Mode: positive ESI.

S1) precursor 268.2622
268.263 | 100.0 [C17H34NO+ precursor]
250.253 | 19.2 [C17H32N+ (loss of H2O)]
238.253 | 18.2 [C16H32N+ (loss of CH2O)]
187.016 | 6.6
183.012 | 8.0
95.085 | 10.0 [C7H11+ (loss of C10H23NO)]
81.070 | 7.6 [C6H9+ (loss of C11H25NO)]
69.070 | 7.7 [C5H9+ (loss of C12H25NO)]
67.054 | 6.4 [C5H7+]
56.050 | 8.6 [C3H6N+]
Assignment: Ion formula C17H34NO+; adduct and structure open. Confidence 1.00. Observed at 5.8 min.

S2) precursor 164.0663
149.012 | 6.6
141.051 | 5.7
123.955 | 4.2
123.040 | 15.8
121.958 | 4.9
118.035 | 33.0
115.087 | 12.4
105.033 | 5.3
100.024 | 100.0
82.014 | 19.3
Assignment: No annotation. Observed at 5.9 min.

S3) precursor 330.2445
269.267 | 33.5
268.263 | 100.0 [C17H34NO+ (loss of CH2OS)]
217.195 | 25.1 [C16H25+ (loss of C2H11NO2S)]
193.195 | 63.3 [C14H25+ (loss of C4H11NO2S)]
109.101 | 19.4 [C8H13+]
97.101 | 21.8 [C7H13+]
95.085 | 28.5 [C7H11+]
83.086 | 15.6 [C6H11+]
81.070 | 33.8 [C6H9+]
69.070 | 15.9 [C5H9+]
Assignment: Level 4: C18H35NO2S | [M+H]+. Observed at 5.9 min.

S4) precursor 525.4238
525.427 | 37.9 [C30H57N2O5+ precursor]
364.321 | 45.2 [C23H42NO2+ (loss of C7H15NO3)]
277.215 | 14.9 [C18H29O2+]
276.232 | 46.6 [C18H30NO+]
197.081 | 27.1 [C10H13O4+]
121.101 | 15.0 [C9H13+]
88.112 | 100.0 [C5H14N+]
85.028 | 19.6 [C4H5O2+]
71.086 | 17.8 [C5H11+]
60.081 | 20.5 [C3H10N+]
Assignment: Ion formula C30H57N2O5+; adduct and structure open. Class: Fatty Acyls. Confidence 0.95. Observed at 5.9 min.

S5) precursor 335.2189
335.218 | 100.0 [C20H31O4+ precursor]
317.209 | 8.6 [C20H29O3+ (loss of H2O)]
289.216 | 37.3 [C19H29O2+ (loss of CH2O2)]
271.205 | 62.1 [C19H27O+ (loss of CH2O2 + H2O)]
253.195 | 9.8 [C19H25+ (loss of CH6O4)]
243.210 | 7.9 [C18H27+ (loss of C2H4O4)]
229.196 | 11.2 [C17H25+ (loss of C3H6O4)]
149.133 | 8.8 [C11H17+ (loss of C9H14O4)]
105.070 | 10.3 [C8H9+]
95.085 | 16.4
Assignment: [M+H]+ of C20H30O4; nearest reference C=CC1(C)CC(O)C2(CCC3C(C)(C(=O)O)CCCC3(C)C2=O)C1, or a close isomer. Compound class: Organooxygen compounds. Observed at 5.9 min.

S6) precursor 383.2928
383.293 | 100.0 [C26H39O2+ precursor]
227.179 | 26.6 [C17H23+ (loss of C9H16O2)]
213.164 | 29.7 [C16H21+ (loss of C10H18O2)]
161.132 | 24.7 [C12H17+]
159.117 | 27.0 [C12H15+]
147.117 | 22.1 [C11H15+]
145.101 | 24.1 [C11H13+]
129.091 | 22.4 [C7H13O2+]
107.085 | 22.6 [C8H11+]
95.085 | 22.1 [C7H11+]
Assignment: Ion formula C26H39O2+; adduct and structure open. Class: Steroids and steroid derivatives. Confidence 0.99. Observed at 5.9 min.

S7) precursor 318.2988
318.300 | 100.0 [C18H40NO3+ precursor]
300.290 | 3.4 [C18H38NO2+ (loss of H2O)]
270.279 | 34.4 [C17H36NO+ (loss of CH4O2)]
122.081 | 10.2 [C4H12NO3+ (loss of C14H28)]
118.086 | 3.3 [C5H12NO2+]
88.076 | 2.5 [C4H10NO+]
74.060 | 6.5 [C3H8NO+]
58.065 | 4.0 [C3H8N+]
57.070 | 1.9 [C4H9+]
56.050 | 3.8 [C3H6N+]
Assignment: Ion formula C18H40NO3+; adduct and structure open. Class: Organonitrogen compounds. Confidence 0.98. Observed at 6.0 min.

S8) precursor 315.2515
279.231 | 69.1 [C18H31O2+ (loss of 2 H2O)]
261.221 | 49.2 [C18H29O+ (loss of 3 H2O)]
161.133 | 25.1 [C12H17+ (loss of C6H18O4)]
135.117 | 31.4 [C10H15+ (loss of C8H20O4)]
123.117 | 42.0 [C9H15+ (loss of C9H20O4)]
121.101 | 32.9 [C9H13+ (loss of C9H22O4)]
109.101 | 69.7 [C8H13+]
95.085 | 100.0 [C7H11+]
81.070 | 86.2 [C6H9+]
67.054 | 36.9 [C5H7+]
Assignment: Ion C18H35O4+, likely [M+H]+ of C18H34O4; structure open. Confidence 0.81. Observed at 6.0 min.
Chance of each structure for C18H34O4 [M+H]+: 18-hydroxy-(9,10)-epoxy-octadecanoate, O=C(O)CCCCCCCC1OC1CCCCCCCCO, p=0.10; none of these, p=0.90

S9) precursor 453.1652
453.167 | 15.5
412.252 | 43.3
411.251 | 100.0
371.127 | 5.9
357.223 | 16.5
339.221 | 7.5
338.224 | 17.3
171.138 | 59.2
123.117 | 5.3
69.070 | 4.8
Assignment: No confident match or formula. Observed at 6.0 min.

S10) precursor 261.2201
261.221 | 100.0 [C18H29O+ precursor]
243.210 | 32.3 [C18H27+ (loss of H2O)]
161.132 | 29.6 [C12H17+ (loss of C6H12O)]
147.117 | 28.9 [C11H15+ (loss of C7H14O)]
135.117 | 33.8 [C10H15+ (loss of C8H14O)]
133.101 | 19.0 [C10H13+ (loss of C8H16O)]
121.101 | 54.0 [C9H13+ (loss of C9H16O)]
95.085 | 19.3 [C7H11+ (loss of C11H18O)]
93.070 | 17.9 [C7H9+ (loss of C11H20O)]
81.070 | 20.4 [C6H9+ (loss of C12H20O)]
Assignment: Ion formula C18H29O+; adduct and structure open. Confidence 1.00. Possibly an in-source product of S8. Observed at 6.0 min.

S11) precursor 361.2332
361.234 | 100.0 [C20H34NaO4+ precursor]
343.224 | 12.2 [C20H32NaO3+ (loss of H2O)]
245.186 | 4.6 [C15H26NaO+ (loss of C5H8O3)]
171.138 | 1.6
169.138 | 1.2
143.107 | 2.0
139.036 | 52.1 [C5H8NaO3+]
135.116 | 1.1
72.081 | 1.1
Assignment: Ion C20H34NaO4+, likely [M+Na]+ of C20H34O4; structure open. Confidence 0.98. Observed at 6.0 min.

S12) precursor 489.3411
471.308 | 33.2 [C27H41N3O4+•]
427.318 | 33.3 [C26H41N3O2+•]
292.263 | 1.9
227.114 | 5.5 [C9H15N4O3+]
210.087 | 8.1 [C9H12N3O3+]
181.109 | 3.3
180.077 | 1.9
164.082 | 4.7 [C8H10N3O+]
156.077 | 100.0 [C6H10N3O2+]
110.071 | 80.7 [C5H8N3+]
Assignment: Ion C27H45N4O4+, likely [M+H]+ of C27H44N4O4; structure open. Class: Carboxylic acids and derivatives. Confidence 0.93. Observed at 6.0 min.

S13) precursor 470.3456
470.347 | 49.1 [C26H48NO6+ precursor]
379.249 | 14.3
277.216 | 56.1 [C18H29O2+ (loss of C8H19NO4)]
149.132 | 12.6 [C11H17+]
144.102 | 12.9 [C7H14NO2+]
135.117 | 31.5 [C10H15+]
121.101 | 33.5 [C9H13+]
85.028 | 100.0 [C4H5O2+]
81.070 | 12.3 [C6H9+]
60.081 | 40.9 [C3H10N+]
Assignment: Fragments are those of a acylcarnitine. Mass fits CAR 19:2;O2, C26H47NO6, as [M+H]+. Observed at 6.1 min.

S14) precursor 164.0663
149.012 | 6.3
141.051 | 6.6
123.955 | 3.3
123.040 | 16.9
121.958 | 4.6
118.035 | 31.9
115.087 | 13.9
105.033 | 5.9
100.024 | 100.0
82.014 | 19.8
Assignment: No confident match or formula. Observed at 6.1 min.

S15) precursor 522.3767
522.379 | 38.8 [C30H52NO6+ precursor]
463.305 | 7.6 [C27H43O6+ (loss of C3H9N)]
361.273 | 79.8 [C23H37O3+ (loss of C7H15NO3)]
333.278 | 8.8 [C22H37O2+ (loss of C8H15NO4)]
163.076 | 3.7
144.102 | 6.9 [C7H14NO2+]
123.044 | 60.4 [C7H7O2+]
111.044 | 3.4
85.028 | 100.0 [C4H5O2+]
60.081 | 27.9 [C3H10N+]
Assignment: Ion C30H52NO6+, likely [M+H]+ of C30H51NO6; structure open. Class: Fatty Acyls. Confidence 0.96. Observed at 6.1 min.
Chance of each structure for C30H51NO6 [M+H]+: C[N+](C)(C)CC(CC(=O)[O-])OC(=O)CCCCCCCCCCCCCCCCc1cc(O)cc(O)c1 (in silico), p=0.18; CC(CCCCCCCCCCCCCCc1cc(O)cc(O)c1)C(=O)OC(CC(=O)[O-])C[N+](C)(C)C (in silico), p=0.03; none of these, p=0.79

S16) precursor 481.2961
463.287 | 100.0 [C27H43O4S+ (loss of H2O)]
383.331 | 98.7 [C27H43O+ (loss of H2O4S)]
365.320 | 79.6
255.211 | 24.5 [C19H27+]
213.164 | 28.6 [C16H21+]
159.117 | 28.6 [C12H15+]
147.117 | 31.7 [C11H15+]
145.101 | 29.8 [C11H13+]
107.085 | 25.9 [C8H11+]
95.086 | 24.2 [C7H11+]
Assignment: Ion C27H45O5S+, likely [M+H-2H2O]+ of C27H48O7S; structure open. Class: Steroids and steroid derivatives. Confidence 0.95. Observed at 6.2 min.
Chance of each structure for C27H48O7S [M+H-2H2O]+: CC(CCCC(C)C1CCC2C3C(O)CC4CC(O)CCC4(C)C3CC(O)C12C)COS(=O)(=O)O (in silico), p=0.10; none of these, p=0.90

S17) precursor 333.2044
333.204 | 49.5 [C20H29O4+ precursor]
315.195 | 72.4 [C20H27O3+ (loss of H2O)]
297.184 | 53.2 [C20H25O2+ (loss of 2 H2O)]
287.200 | 100.0 [C19H27O2+ (loss of CH2O2)]
269.190 | 60.3 [C19H25O+ (loss of CH2O2 + H2O)]
241.195 | 25.1 [C18H25+ (loss of C2H4O4)]
197.081 | 39.3
153.091 | 14.4
149.133 | 55.6 [C11H17+ (loss of C9H12O4)]
135.117 | 31.7 [C10H15+ (loss of C10H14O4)]
Assignment: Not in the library, but it fragments like a known compound (C=CC1(C)CC(O)C2(CCC3C(C)(C(=O)O)CCCC3(C)C2=O)C1) offset by -2.0157 = -H2. 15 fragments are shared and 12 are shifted. So [M+H]+ of C20H28O4. The scaffold is a hypothesis. Observed at 6.2 min.

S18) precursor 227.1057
227.106 | 100.0 [C15H15O2+ precursor]
167.085 | 6.2 [C13H11+ (loss of C2H4O2)]
149.060 | 28.5 [C9H9O2+ (loss of C6H6)]
143.086 | 8.2 [C11H11+ (loss of C4H4O2)]
135.044 | 5.8 [C8H7O2+ (loss of C7H8)]
131.085 | 6.3 [C10H11+ (loss of C5H4O2)]
129.070 | 6.2 [C10H9+ (loss of C5H6O2)]
121.065 | 9.7 [C8H9O+ (loss of C7H6O)]
117.070 | 34.2 [C9H9+ (loss of C6H6O2)]
91.054 | 13.6 [C7H7+ (loss of C8H8O2)]
Assignment: Ion formula C15H15O2+; adduct and structure open. Class: Stilbenes. Confidence 1.00. Observed at 6.2 min.

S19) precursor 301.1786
301.180 | 100.0 [C19H25O3+ precursor]
282.279 | 15.2
255.211 | 14.2
255.175 | 92.1 [C18H23O+ (loss of CH2O2)]
143.085 | 9.4 [C11H11+ (loss of C8H14O3)]
133.101 | 8.6 [C10H13+ (loss of C9H12O3)]
131.086 | 83.7 [C10H11+ (loss of C9H14O3)]
113.071 | 25.3
109.101 | 47.8 [C8H13+ (loss of C11H12O3)]
95.086 | 15.1 [C7H11+]
Assignment: Ion C19H25O3+, likely [M+H]+ of C19H24O3; structure open. Class: Prenol lipids. Confidence 0.94. Observed at 6.2 min.
Chance of each structure for C19H24O3 [M+H]+: Angustanoic acid G, CC(=O)c1ccc2c(c1)CCC1C(C)(C(=O)O)CCCC21C, p=0.49; none of these, p=0.51

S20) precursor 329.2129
311.203 | 64.3 [C18H31O2S+ (loss of H2O)]
293.193 | 69.4 [C18H29OS+ (loss of 2 H2O)]
183.120 | 100.0 [C11H19S+ (loss of C7H14O3)]
167.089 | 28.9 [C10H15S+ (loss of C8H18O3)]
157.104 | 39.8 [C9H17S+ (loss of C9H16O3)]
121.101 | 24.1 [C9H13+]
97.011 | 28.7 [C5H5S+]
95.085 | 27.8 [C7H11+]
87.026 | 46.3 [C4H7S+]
81.070 | 32.3 [C6H9+]
Assignment: Ion formula C18H33O3S+; adduct and structure open. Confidence 0.91. Observed at 6.2 min.

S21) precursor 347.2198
329.210 | 20.0 [C21H29O3+ (loss of H2O)]
311.200 | 18.0 [C21H27O2+ (loss of 2 H2O)]
217.122 | 16.6 [C14H17O2+ (loss of C7H14O2)]
205.123 | 14.6 [C13H17O2+ (loss of C8H14O2)]
203.106 | 54.7 [C13H15O2+ (loss of C8H16O2)]
191.107 | 11.1 [C12H15O2+ (loss of C9H16O2)]
189.091 | 10.7 [C12H13O2+ (loss of C9H18O2)]
177.127 | 11.3 [C12H17O+ (loss of C9H14O3)]
177.091 | 12.9 [C11H13O2+ (loss of C10H18O2)]
165.091 | 100.0 [C10H13O2+ (loss of C11H18O2)]
Assignment: Ion C21H31O4+, likely [M+H]+ of C21H30O4; structure open. Confidence 0.96. Observed at 6.3 min.
Chance of each structure for C21H30O4 [M+H]+: Cc1c(C)c2c(c(C)c1O)C=CC(C)(CCCC(C)CCC(=O)O)O2 (in silico), p=0.13; none of these, p=0.87

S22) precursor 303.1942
303.195 | 100.0 [C19H27O3+ precursor]
257.190 | 52.7 [C18H25O+ (loss of CH2O2)]
239.179 | 10.7 [C18H23+ (loss of CH2O2 + H2O)]
167.107 | 9.2 [C10H15O2+ (loss of C9H12O)]
149.096 | 9.3 [C10H13O+ (loss of C9H14O2)]
147.117 | 9.2 [C11H15+ (loss of C8H12O3)]
139.112 | 12.5 [C9H15O+ (loss of C10H12O2)]
137.096 | 30.4 [C9H13O+ (loss of C10H14O2)]
133.101 | 10.0 [C10H13+ (loss of C9H14O3)]
121.101 | 26.3 [C9H13+ (loss of C10H14O3)]
Assignment: Ion formula C19H27O3+; adduct and structure open. Class: Prenol lipids. Confidence 1.00. Observed at 6.3 min.

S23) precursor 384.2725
320.259 | 23.1 [C20H34NO2+ (loss of CH2O2 + H2O)]
277.216 | 46.8 [C18H29O2+ (loss of C3H9NO3)]
147.117 | 9.8 [C11H15+]
135.116 | 16.1 [C10H15+]
121.101 | 23.1 [C9H13+]
107.086 | 9.6 [C8H11+]
95.085 | 11.3 [C7H11+]
90.055 | 100.0 [C3H8NO2+]
81.070 | 9.1 [C6H9+]
70.065 | 23.0 [C4H8N+]
Assignment: Ion C21H38NO5+, likely [M+H]+ of C21H37NO5; structure open. Confidence 0.81. Observed at 6.3 min.

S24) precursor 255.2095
255.210 | 100.0 [C19H27+ precursor]
199.148 | 9.3 [C15H19+ (loss of C4H8)]
185.132 | 34.2 [C14H17+ (loss of C5H10)]
173.132 | 54.5 [C13H17+ (loss of C6H10)]
159.117 | 28.3 [C12H15+ (loss of C7H12)]
121.101 | 13.9 [C9H13+ (loss of C10H14)]
109.101 | 25.9 [C8H13+ (loss of C11H14)]
107.085 | 17.2 [C8H11+ (loss of C11H16)]
97.101 | 16.6 [C7H13+ (loss of C12H14)]
95.085 | 5.7 [C7H11+ (loss of C12H16)]
Assignment: Ion formula C19H27+; adduct and structure open. Confidence 1.00. Observed at 6.3 min.

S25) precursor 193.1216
193.122 | 23.9 [C12H17O2+ precursor]
169.960 | 7.2
165.127 | 9.7 [C11H17O+ (loss of CO)]
151.950 | 13.5
149.133 | 5.8 [C11H17+ (loss of CO2)]
147.117 | 100.0 [C11H15+ (loss of CH2O2)]
135.081 | 12.4 [C9H11O+ (loss of C3H6O)]
129.020 | 8.1
128.019 | 23.6
107.960 | 37.2
Assignment: Ion formula C12H17O2+; adduct and structure open. Confidence 0.99. Observed at 6.4 min.
Chance of each structure for C12H16O2 [M+H]+: Senkyunolide A, CCCCC1OC(=O)C2=C1CCC=C2, p=0.31; 2-methyl-8-oxatetracyclo[7.2.1.02,6.06,10]dodecan-7-one, CC12CCCC13C(=O)OC1CC2CC13, p=0.05; none of these, p=0.64

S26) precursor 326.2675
308.258 | 18.9 [C19H34NO2+ (loss of H2O)]
261.894 | 18.3
233.900 | 11.9
233.165 | 8.7
221.153 | 9.8
175.148 | 7.5 [C13H19+ (loss of C6H17NO3)]
119.086 | 6.0 [C9H11+]
91.054 | 14.6 [C7H7+]
88.112 | 100.0 [C5H14N+]
86.096 | 25.4 [C5H12N+]
Assignment: Ion formula C19H36NO3+; adduct and structure open. Confidence 0.96. Observed at 6.5 min.

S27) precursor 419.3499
383.330 | 100.0 [C27H43O+ (loss of 2 H2O)]
283.242 | 37.1
255.210 | 53.1
215.179 | 29.5 [C16H23+]
201.164 | 29.1 [C15H21+]
149.132 | 31.4 [C11H17+]
109.101 | 47.5 [C8H13+]
95.085 | 38.5 [C7H11+]
85.065 | 42.0
81.070 | 46.4
Assignment: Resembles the [M+H-H2O]+ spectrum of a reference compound (CC(CCC(O)C(C)C(=O)O)C1CCC2C3C(O)CC4CC(O)CCC4(C)C3CCC12C, m/z 433.3312); the precursor differs by +H2 -O. 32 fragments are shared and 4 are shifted. That gives C27H47O3+. The link is tentative. Observed at 6.5 min.

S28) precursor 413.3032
413.304 | 12.1 [C27H41O3+ precursor]
395.294 | 100.0 [C27H39O2+ (loss of H2O)]
253.195 | 12.6 [C19H25+ (loss of C8H16O3)]
213.163 | 18.6 [C16H21+]
199.148 | 13.6 [C15H19+]
189.005 | 12.7
159.117 | 15.1 [C12H15+]
145.101 | 13.9 [C11H13+]
107.085 | 11.7 [C8H11+]
95.086 | 13.9 [C7H11+]
Assignment: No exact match. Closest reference: trihydroxycholestanoic acid, CC(CCCC(C)C1CCC2C3C(O)CC4CC(O)CCC4(C)C3CC(O)C12C)C(=O)O ([M+H-2H2O]+ 415.3207), shifted by -2.0157 (-H2). 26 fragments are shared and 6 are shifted. Ion formula C27H41O3+. Treat the relationship as a lead only. Observed at 6.6 min.

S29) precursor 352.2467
352.250 | 18.8 [C20H34NO4+ precursor]
334.237 | 100.0 [C20H32NO3+ (loss of H2O)]
254.174 | 12.0 [C14H24NO3+ (loss of C6H10O)]
236.165 | 43.6 [C14H22NO2+ (loss of C6H12O2)]
189.112 | 17.8 [C9H17O4+ (loss of C11H17N)]
182.154 | 28.1 [C11H20NO+ (loss of C9H14O3)]
125.096 | 41.1 [C8H13O+]
99.080 | 21.4 [C6H11O+]
97.101 | 18.4 [C7H13+]
71.086 | 21.7 [C5H11+]
Assignment: Ion formula C20H34NO4+; adduct and structure open. Class: Fatty Acyls. Confidence 0.99. Observed at 6.6 min.

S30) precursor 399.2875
381.276 | 81.2
363.268 | 100.0 [C26H35O+ (loss of 2 H2O)]
247.168 | 33.2 [C16H23O2+ (loss of C10H16O)]
211.148 | 31.0 [C16H19+ (loss of C10H20O3)]
159.117 | 31.5 [C12H15+]
133.101 | 33.9 [C10H13+]
109.101 | 35.2 [C8H13+]
107.085 | 39.8 [C8H11+]
95.085 | 34.4 [C7H11+]
85.028 | 29.5 [C4H5O2+]
Assignment: Ion formula C26H39O3+; adduct and structure open. Class: Steroids and steroid derivatives. Confidence 0.99. Observed at 6.6 min.

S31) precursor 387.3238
369.315 | 100.0 [C26H41O+ (loss of H2O)]
351.304 | 27.1 [C26H39+ (loss of 2 H2O)]
255.210 | 21.7 [C19H27+ (loss of C7H16O2)]
253.194 | 35.4
241.194 | 23.1 [C18H25+ (loss of C8H18O2)]
215.179 | 28.7 [C16H23+ (loss of C10H20O2)]
161.133 | 26.1 [C12H17+]
147.117 | 22.8 [C11H15+]
135.117 | 21.7 [C10H15+]
95.086 | 24.4 [C7H11+]
Assignment: Ion C26H43O2+, likely [M+H-2H2O]+ of C26H46O4; structure open. Class: Steroids and steroid derivatives. Confidence 0.85. Observed at 6.6 min.
Chance of each structure: CCC(O)CCC(C)C1CCC2C3C(O)CC4CC(O)CCC4(C)C3CC(O)C12C as [M+H-2H2O]+, p=0.15; CC(CCC(C)(C)O)C1CCC2C3C(O)CC4CC(O)CCC4(C)C3CC(O)C12C as [M+H-2H2O]+, p=0.15; C=C(C)CCC(C)C1CCC2C3C(O)CC4CC(O)CCC4(C)C3CC(O)C12C as [M+H-H2O]+, p=0.07; none of these, p=0.63

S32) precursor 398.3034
357.278 | 100.0 [C24H37O2+ (loss of C2H3N)]
339.268 | 59.2 [C24H35O+ (loss of C2H5NO)]
321.257 | 28.6 [C24H33+ (loss of C2H7NO2)]
243.210 | 18.9 [C18H27+ (loss of C8H13NO2)]
229.195 | 20.6 [C17H25+ (loss of C9H15NO2)]
215.179 | 17.8 [C16H23+ (loss of C10H17NO2)]
195.138 | 26.0 [C12H19O2+]
189.164 | 15.8 [C14H21+]
181.122 | 11.7 [C11H17O2+]
175.148 | 15.0 [C13H19+]
Assignment: Tentative composition C26H40NO2+. Confidence 0.65. Observed at 6.7 min.

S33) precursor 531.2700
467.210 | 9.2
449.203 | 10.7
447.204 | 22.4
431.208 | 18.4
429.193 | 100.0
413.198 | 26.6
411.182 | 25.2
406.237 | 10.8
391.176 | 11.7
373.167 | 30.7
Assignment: Unassigned. Observed at 6.7 min.

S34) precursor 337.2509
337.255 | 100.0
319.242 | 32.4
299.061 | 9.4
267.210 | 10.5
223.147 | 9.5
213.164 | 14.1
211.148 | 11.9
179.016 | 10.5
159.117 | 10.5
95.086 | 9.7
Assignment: Unknown. Observed at 6.7 min.

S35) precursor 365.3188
365.320 | 100.0 [C27H41+ precursor]
255.210 | 41.0 [C19H27+ (loss of C8H14)]
203.179 | 12.4 [C15H23+ (loss of C12H18)]
163.148 | 12.5 [C12H19+]
149.132 | 14.2 [C11H17+]
147.117 | 11.3 [C11H15+]
145.101 | 12.0 [C11H13+]
109.101 | 19.5 [C8H13+]
95.085 | 21.0 [C7H11+]
81.070 | 28.5 [C6H9+]
Assignment: Ion formula C27H41+; adduct and structure open. Class: Steroids and steroid derivatives. Confidence 0.99. Observed at 6.7 min.

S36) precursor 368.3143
350.305 | 21.7 [C22H40NO2+ (loss of H2O)]
332.296 | 6.3 [C22H38NO+ (loss of 2 H2O)]
327.078 | 17.3
226.179 | 6.4 [C13H24NO2+ (loss of C9H18O)]
210.185 | 1.9
95.085 | 4.5 [C7H11+]
81.070 | 3.6
72.081 | 100.0 [C4H10N+]
70.065 | 7.0 [C4H8N+]
67.054 | 2.0
Assignment: Ion C22H42NO3+, likely [M+H]+ of C22H41NO3; structure open. Confidence 0.82. Observed at 6.8 min.

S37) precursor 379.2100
361.200 | 23.2 [C21H29O5+ (loss of H2O)]
237.111 | 14.7 [C13H17O4+ (loss of C8H14O2)]
235.096 | 59.6 [C13H15O4+ (loss of C8H16O2)]
231.102 | 14.7 [C14H15O3+ (loss of C7H16O3)]
219.101 | 10.5 [C13H15O3+ (loss of C8H16O3)]
197.081 | 100.0 [C10H13O4+ (loss of C11H18O2)]
195.101 | 16.2 [C11H15O3+ (loss of C10H16O3)]
181.086 | 20.6 [C10H13O3+ (loss of C11H18O3)]
95.085 | 12.2 [C7H11+]
81.070 | 14.3 [C6H9+]
Assignment: Ion C21H31O6+, likely [M+H]+ of C21H30O6; structure open. Confidence 0.70. Observed at 6.8 min.
Chance of each structure for C21H30O6 [M+H]+: CCCCCCCCCC(=CC1=C(C)C(=O)C(OC)=C(OC)C1=O)C(=O)O, p=0.36; none of these, p=0.64

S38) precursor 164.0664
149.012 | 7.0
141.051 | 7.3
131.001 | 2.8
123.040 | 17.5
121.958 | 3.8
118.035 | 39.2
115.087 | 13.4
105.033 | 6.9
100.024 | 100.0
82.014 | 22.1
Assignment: Not annotated. Observed at 6.8 min.

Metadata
Species: Nasua nasua
MS platform: Q Exactive
Preparation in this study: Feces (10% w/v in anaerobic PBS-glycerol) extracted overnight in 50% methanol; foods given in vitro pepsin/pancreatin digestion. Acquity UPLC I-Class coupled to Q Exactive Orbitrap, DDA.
Extract: 50% methanol
Material: feces
Method: LC-MS/MS, Q Exactive, DDA
Study: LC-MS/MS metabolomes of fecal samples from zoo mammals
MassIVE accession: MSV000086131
